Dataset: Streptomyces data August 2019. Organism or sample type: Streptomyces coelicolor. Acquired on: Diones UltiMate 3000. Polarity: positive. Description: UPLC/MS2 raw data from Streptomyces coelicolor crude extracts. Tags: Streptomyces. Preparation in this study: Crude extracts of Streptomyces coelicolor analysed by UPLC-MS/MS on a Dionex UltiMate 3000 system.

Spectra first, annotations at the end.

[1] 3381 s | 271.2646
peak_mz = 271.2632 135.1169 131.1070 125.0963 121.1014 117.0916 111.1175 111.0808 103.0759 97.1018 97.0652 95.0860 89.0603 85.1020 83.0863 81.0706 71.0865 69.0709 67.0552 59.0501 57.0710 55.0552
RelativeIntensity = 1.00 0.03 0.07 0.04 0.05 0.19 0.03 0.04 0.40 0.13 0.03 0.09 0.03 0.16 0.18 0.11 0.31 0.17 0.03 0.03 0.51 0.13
annotation = [C17H35O2+ precursor] [C10H15+] [C7H15O2+] [C8H13O+] [C9H13+] [C6H13O2+] [C8H15+] [C7H11O+] [C5H11O2+] [C7H13+] [C6H9O+] [C7H11+] - [C6H13+] [C6H11+] [C6H9+] [C5H11+] [C5H9+] [C5H7+] [C3H7O+] [C4H9+] [C4H7+]
[2] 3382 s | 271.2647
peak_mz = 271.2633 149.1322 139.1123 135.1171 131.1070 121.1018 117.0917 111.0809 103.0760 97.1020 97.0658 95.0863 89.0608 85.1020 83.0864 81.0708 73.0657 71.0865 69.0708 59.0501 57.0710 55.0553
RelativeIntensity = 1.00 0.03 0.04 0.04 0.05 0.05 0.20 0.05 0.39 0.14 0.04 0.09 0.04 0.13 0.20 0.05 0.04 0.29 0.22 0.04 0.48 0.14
annotation = [C17H35O2+ precursor] - [C9H15O+] [C10H15+] [C7H15O2+] [C9H13+] [C6H13O2+] [C7H11O+] [C5H11O2+] [C7H13+] [C6H9O+] [C7H11+] - [C6H13+] [C6H11+] [C6H9+] [C4H9O+] [C5H11+] [C5H9+] [C3H7O+] [C4H9+] [C4H7+]
[3] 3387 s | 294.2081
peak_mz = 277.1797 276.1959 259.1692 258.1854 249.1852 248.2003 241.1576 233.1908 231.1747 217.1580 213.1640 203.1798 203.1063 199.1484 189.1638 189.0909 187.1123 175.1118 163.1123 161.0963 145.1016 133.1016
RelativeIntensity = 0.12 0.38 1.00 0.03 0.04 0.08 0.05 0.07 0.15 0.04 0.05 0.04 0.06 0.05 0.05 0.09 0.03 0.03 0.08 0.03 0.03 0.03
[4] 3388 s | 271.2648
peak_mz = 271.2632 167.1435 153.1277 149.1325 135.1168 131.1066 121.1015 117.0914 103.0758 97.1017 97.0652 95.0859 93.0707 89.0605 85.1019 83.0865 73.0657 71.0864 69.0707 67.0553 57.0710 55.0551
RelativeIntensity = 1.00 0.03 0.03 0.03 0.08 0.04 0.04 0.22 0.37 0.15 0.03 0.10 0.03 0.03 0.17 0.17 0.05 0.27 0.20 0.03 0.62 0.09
annotation = [C17H35O2+ precursor] - - [C11H17+] [C10H15+] [C7H15O2+] [C9H13+] [C6H13O2+] [C5H11O2+] [C7H13+] [C6H9O+] [C7H11+] [C7H9+] - [C6H13+] [C6H11+] [C4H9O+] [C5H11+] [C5H9+] [C5H7+] [C4H9+] [C4H7+]
[5] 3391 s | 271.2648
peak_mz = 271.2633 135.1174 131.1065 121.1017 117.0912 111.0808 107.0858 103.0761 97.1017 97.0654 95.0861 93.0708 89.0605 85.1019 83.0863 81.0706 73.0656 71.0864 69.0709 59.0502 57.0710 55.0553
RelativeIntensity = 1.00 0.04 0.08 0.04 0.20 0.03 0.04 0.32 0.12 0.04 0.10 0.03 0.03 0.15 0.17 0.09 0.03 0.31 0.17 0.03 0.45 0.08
annotation = [C17H35O2+ precursor] [C10H15+] [C7H15O2+] [C9H13+] [C6H13O2+] [C7H11O+] [C8H11+] [C5H11O2+] [C7H13+] [C6H9O+] [C7H11+] [C7H9+] - [C6H13+] [C6H11+] [C6H9+] [C4H9O+] [C5H11+] [C5H9+] [C3H7O+] [C4H9+] [C4H7+]
[6] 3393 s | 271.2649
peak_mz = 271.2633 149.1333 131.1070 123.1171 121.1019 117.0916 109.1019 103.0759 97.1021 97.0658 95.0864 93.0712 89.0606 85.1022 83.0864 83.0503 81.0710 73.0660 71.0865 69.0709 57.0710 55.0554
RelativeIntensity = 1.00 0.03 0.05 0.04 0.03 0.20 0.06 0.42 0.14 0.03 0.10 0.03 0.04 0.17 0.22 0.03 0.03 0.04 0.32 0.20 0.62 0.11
annotation = [C17H35O2+ precursor] [C11H17+] [C7H15O2+] [C9H15+] [C9H13+] [C6H13O2+] [C8H13+] [C5H11O2+] [C7H13+] [C6H9O+] [C7H11+] [C7H9+] - [C6H13+] [C6H11+] [C5H7O+] [C6H9+] [C4H9O+] [C5H11+] [C5H9+] [C4H9+] [C4H7+]
[7] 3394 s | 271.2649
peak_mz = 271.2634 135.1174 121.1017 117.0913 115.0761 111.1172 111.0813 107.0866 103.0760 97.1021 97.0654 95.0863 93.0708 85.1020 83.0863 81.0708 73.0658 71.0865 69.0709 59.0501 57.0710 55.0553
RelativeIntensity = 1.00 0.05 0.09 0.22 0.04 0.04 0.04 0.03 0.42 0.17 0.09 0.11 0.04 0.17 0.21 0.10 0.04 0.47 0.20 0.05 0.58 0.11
annotation = [C17H35O2+ precursor] [C10H15+] [C9H13+] [C6H13O2+] [C6H11O2+] [C8H15+] [C7H11O+] [C8H11+] [C5H11O2+] [C7H13+] [C6H9O+] [C7H11+] [C7H9+] [C6H13+] [C6H11+] [C6H9+] [C4H9O+] [C5H11+] [C5H9+] [C3H7O+] [C4H9+] [C4H7+]
[8] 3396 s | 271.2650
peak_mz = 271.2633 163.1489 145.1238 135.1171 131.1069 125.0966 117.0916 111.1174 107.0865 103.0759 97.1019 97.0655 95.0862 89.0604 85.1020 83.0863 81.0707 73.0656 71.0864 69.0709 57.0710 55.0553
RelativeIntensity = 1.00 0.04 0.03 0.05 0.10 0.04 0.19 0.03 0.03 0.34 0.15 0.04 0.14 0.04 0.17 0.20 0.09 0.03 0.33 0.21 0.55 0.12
annotation = [C17H35O2+ precursor] - [C8H17O2+] [C10H15+] [C7H15O2+] [C8H13O+] [C6H13O2+] [C8H15+] [C8H11+] [C5H11O2+] [C7H13+] [C6H9O+] [C7H11+] - [C6H13+] [C6H11+] [C6H9+] [C4H9O+] [C5H11+] [C5H9+] [C4H9+] [C4H7+]
[9] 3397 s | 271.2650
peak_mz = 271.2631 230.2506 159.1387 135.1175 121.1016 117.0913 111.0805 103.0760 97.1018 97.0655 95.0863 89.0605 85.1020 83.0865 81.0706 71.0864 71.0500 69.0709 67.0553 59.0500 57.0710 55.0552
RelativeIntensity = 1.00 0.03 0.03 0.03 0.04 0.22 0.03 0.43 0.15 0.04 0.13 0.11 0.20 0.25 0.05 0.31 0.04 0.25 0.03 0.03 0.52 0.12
annotation = [C17H35O2+ precursor] - [C9H19O2+] [C10H15+] [C9H13+] [C6H13O2+] [C7H11O+] [C5H11O2+] [C7H13+] [C6H9O+] [C7H11+] - [C6H13+] [C6H11+] [C6H9+] [C5H11+] [C4H7O+] [C5H9+] [C5H7+] [C3H7O+] [C4H9+] [C4H7+]
[10] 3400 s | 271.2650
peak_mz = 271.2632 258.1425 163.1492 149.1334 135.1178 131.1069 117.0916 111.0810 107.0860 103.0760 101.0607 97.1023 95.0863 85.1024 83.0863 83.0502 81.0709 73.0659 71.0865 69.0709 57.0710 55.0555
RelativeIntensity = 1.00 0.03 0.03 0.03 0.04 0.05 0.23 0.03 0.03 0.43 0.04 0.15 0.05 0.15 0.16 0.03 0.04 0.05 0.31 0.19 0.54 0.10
annotation = [C17H35O2+ precursor] - - [C11H17+] [C10H15+] [C7H15O2+] [C6H13O2+] [C7H11O+] [C8H11+] [C5H11O2+] [C5H9O2+] [C7H13+] [C7H11+] [C6H13+] [C6H11+] [C5H7O+] [C6H9+] [C4H9O+] [C5H11+] [C5H9+] [C4H9+] [C4H7+]
[11] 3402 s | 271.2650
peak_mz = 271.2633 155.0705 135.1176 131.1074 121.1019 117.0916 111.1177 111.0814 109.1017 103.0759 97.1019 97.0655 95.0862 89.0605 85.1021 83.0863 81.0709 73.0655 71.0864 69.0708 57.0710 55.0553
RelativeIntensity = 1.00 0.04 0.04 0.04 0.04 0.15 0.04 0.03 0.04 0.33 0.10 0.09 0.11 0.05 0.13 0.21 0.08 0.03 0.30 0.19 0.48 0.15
annotation = [C17H35O2+ precursor] - [C10H15+] [C7H15O2+] [C9H13+] [C6H13O2+] [C8H15+] [C7H11O+] [C8H13+] [C5H11O2+] [C7H13+] [C6H9O+] [C7H11+] - [C6H13+] [C6H11+] [C6H9+] [C4H9O+] [C5H11+] [C5H9+] [C4H9+] [C4H7+]
[12] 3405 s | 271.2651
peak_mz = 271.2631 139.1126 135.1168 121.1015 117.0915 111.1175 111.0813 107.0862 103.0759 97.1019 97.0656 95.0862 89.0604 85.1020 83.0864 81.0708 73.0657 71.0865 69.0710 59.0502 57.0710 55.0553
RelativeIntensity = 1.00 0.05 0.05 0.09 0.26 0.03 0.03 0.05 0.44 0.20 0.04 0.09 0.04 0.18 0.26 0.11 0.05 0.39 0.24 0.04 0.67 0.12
annotation = [C17H35O2+ precursor] [C9H15O+] [C10H15+] [C9H13+] [C6H13O2+] [C8H15+] [C7H11O+] [C8H11+] [C5H11O2+] [C7H13+] [C6H9O+] [C7H11+] - [C6H13+] [C6H11+] [C6H9+] [C4H9O+] [C5H11+] [C5H9+] [C3H7O+] [C4H9+] [C4H7+]

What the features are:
1 (271.2646): Likely formula C17H34O2 ([M+H]+, ion C17H35O2+). Confidence 0.98.
Possible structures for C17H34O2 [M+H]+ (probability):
- Methyl hexadecanoate, CCCCCCCCCCCCCCCC(=O)OC (0.38)
- something else (0.62)
2 (271.2647): Likely formula C17H34O2 ([M+H]+, ion C17H35O2+). Confidence 0.99.
Possible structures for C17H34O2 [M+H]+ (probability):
- Methyl hexadecanoate, CCCCCCCCCCCCCCCC(=O)OC (0.38)
- something else (0.62)
3 (294.2081): No annotation.
4 (271.2648): Likely formula C17H34O2 ([M+H]+, ion C17H35O2+).
Possible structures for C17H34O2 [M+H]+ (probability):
- Methyl hexadecanoate, CCCCCCCCCCCCCCCC(=O)OC (0.38)
- something else (0.62)
5 (271.2648): Likely formula C17H34O2 ([M+H]+, ion C17H35O2+). Likely class: Fatty Acyls. Confidence 0.99.
Possible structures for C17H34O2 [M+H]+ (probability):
- Methyl hexadecanoate, CCCCCCCCCCCCCCCC(=O)OC (0.38)
- something else (0.62)
6 (271.2649): Likely formula C17H34O2 ([M+H]+, ion C17H35O2+). Confidence 0.98.
Possible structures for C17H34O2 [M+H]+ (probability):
- Methyl hexadecanoate, CCCCCCCCCCCCCCCC(=O)OC (0.38)
- something else (0.62)
7 (271.2649): Likely formula C17H34O2 ([M+H]+, ion C17H35O2+). Likely class: Fatty Acyls.
Possible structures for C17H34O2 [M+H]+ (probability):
- Methyl hexadecanoate, CCCCCCCCCCCCCCCC(=O)OC (0.38)
- something else (0.62)
8 (271.2650): Likely formula C17H34O2 ([M+H]+, ion C17H35O2+). Likely class: Fatty Acyls. Confidence 0.98.
Possible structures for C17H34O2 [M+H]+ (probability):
- Methyl hexadecanoate, CCCCCCCCCCCCCCCC(=O)OC (0.38)
- something else (0.62)
9 (271.2650): Likely formula C17H34O2 ([M+H]+, ion C17H35O2+). Likely class: Fatty Acyls.
Possible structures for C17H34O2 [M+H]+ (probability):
- Methyl hexadecanoate, CCCCCCCCCCCCCCCC(=O)OC (0.37)
- something else (0.63)
10 (271.2650): Likely formula C17H34O2 ([M+H]+, ion C17H35O2+). Confidence 0.97.
Possible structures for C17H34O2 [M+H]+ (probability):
- Methyl hexadecanoate, CCCCCCCCCCCCCCCC(=O)OC (0.38)
- something else (0.62)
11 (271.2650): Likely formula C17H34O2 ([M+H]+, ion C17H35O2+).
Possible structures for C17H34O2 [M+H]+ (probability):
- Methyl hexadecanoate, CCCCCCCCCCCCCCCC(=O)OC (0.38)
- something else (0.62)
12 (271.2651): Likely formula C17H34O2 ([M+H]+, ion C17H35O2+). Confidence 0.98.
Possible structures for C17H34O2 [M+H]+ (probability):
- Methyl hexadecanoate, CCCCCCCCCCCCCCCC(=O)OC (0.38)
- something else (0.62)
